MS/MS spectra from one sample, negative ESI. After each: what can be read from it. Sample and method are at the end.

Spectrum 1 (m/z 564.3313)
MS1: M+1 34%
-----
[279.233, 100] C18H31O2-
[504.310, 52] C25H47NO7P- (loss of C2H4O2)
[301.228, 4]
[242.080, 3]
[224.068, 3]
[333.282, 2]
[163.082, 2]
-----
[M+HCOO]- of LPC 18:2, C26H50NO7P (rule-based lipid annotation). The chain is known only by its carbons and double bonds. Eluted at 4.0 min. CE 25.

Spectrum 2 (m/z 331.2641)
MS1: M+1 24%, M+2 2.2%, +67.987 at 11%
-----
[331.264, 100] C22H35O2- precursor
[287.274, 3] C21H35- (loss of CO2)
[301.217, 1] C20H29O2- (loss of C2H6)
[313.253, 1] C22H33O- (loss of H2O)
[233.226, 1]
[92.928, 1]
-----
Ion formula C22H35O2-; adduct and structure open. Likely class: Fatty Acyls. Eluted at 4.0 min. CE 25.

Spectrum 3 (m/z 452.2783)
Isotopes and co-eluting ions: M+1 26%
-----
[255.233, 100] C16H31O2-
[452.277, 36] C21H43NO7P- precursor
[196.038, 10] C5H11NO5P-
[120.896, 9]
[112.984, 3]
[227.005, 2]
[214.047, 2]
[301.235, 1]
[414.190, 1]
[99.924, 1]
[180.971, 1]
-----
Fragments are those of a lysophosphatidylethanolamine. Mass fits LPE 16:0, C21H44NO7P, as [M-H]-. Eluted at 4.0 min. CE 25.

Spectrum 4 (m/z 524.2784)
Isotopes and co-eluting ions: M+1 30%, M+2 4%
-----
[327.233, 100] C22H31O2-
[283.243, 45] C21H31-
[524.278, 33] C27H43NO7P- precursor
[214.049, 11] C5H13NO6P-
[229.196, 9] C17H25-
[437.267, 8]
[152.995, 7] C3H6O5P-
[196.037, 7]
[140.010, 5]
[478.289, 4]
[301.224, 4]
[466.308, 4]
[174.956, 4]
[249.185, 4]
[287.074, 4]
[439.276, 3]
[281.931, 3]
-----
lysophosphatidylethanolamine; LPE 22:6; C27H44NO7P; [M-H]-. The chain is known only by its carbons and double bonds. Eluted at 4.0 min. CE 25.

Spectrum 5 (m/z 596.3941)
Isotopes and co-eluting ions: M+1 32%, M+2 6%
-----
[536.372, 100] C27H55NO7P- (loss of C2H4O2)
[311.295, 89] C20H39O2-
[224.069, 7] C7H15NO5P-
[226.951, 4]
[536.467, 3]
[301.217, 2]
[242.080, 2]
[184.238, 1]
-----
Fragments are those of a lysophosphatidylcholine. Mass fits LPC 20:0, C28H58NO7P, as [M+HCOO]-. Eluted at 4.1 min. CE 25.

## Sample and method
Source: Mus musculus
MS platform: Thermo Q Exactive Plus Orbitrap
Preparation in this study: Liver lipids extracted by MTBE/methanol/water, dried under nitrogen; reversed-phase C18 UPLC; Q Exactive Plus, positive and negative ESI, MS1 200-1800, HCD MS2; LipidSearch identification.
Material: liver
Genotype: wild type
Method: negative mode, reversed phase C18
Treatment: 24 h fasting, no NAC
This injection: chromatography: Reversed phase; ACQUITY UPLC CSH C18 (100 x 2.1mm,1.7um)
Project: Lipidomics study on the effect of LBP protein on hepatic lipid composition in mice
